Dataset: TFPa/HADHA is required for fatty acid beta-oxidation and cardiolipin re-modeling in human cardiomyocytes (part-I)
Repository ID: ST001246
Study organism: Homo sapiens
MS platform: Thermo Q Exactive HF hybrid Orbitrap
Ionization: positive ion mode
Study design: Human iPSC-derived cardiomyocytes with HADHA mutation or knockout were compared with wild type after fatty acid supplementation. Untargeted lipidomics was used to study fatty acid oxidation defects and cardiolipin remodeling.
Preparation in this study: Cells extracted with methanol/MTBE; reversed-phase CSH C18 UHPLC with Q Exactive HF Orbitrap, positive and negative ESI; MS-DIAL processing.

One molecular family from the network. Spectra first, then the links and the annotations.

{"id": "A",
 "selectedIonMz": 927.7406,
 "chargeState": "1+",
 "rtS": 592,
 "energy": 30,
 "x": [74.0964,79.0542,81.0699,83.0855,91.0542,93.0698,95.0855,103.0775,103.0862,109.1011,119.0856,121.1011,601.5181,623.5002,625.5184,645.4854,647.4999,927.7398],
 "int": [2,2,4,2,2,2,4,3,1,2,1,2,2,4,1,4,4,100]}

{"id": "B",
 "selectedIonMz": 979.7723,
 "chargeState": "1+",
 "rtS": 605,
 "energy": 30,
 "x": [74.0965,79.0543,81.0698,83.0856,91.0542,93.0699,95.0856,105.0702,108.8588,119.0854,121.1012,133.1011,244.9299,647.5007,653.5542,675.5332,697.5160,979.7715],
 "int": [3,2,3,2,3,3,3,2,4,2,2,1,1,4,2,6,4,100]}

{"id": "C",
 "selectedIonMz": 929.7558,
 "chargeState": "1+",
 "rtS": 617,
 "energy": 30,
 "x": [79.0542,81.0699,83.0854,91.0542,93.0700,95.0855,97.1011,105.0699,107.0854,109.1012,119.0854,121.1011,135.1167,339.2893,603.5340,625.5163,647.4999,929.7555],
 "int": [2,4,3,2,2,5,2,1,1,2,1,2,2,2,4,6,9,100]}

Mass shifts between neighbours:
C = A +H2 (2.0151)
B = C +C4H2 (50.0165)

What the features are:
C: Likely formula C59H102O6 ([M+Na]+, ion C59H102NaO6+).
A: Main product ions: 647.4999 C41H68NaO4+, 623.5002 C39H68NaO4+, 95.0855 C7H11+, 81.0699 C6H9+. Likely formula C59H100O6 ([M+Na]+, ion C59H100NaO6+).
B: Best ion formula, uncertain: C63H104NaO6+.
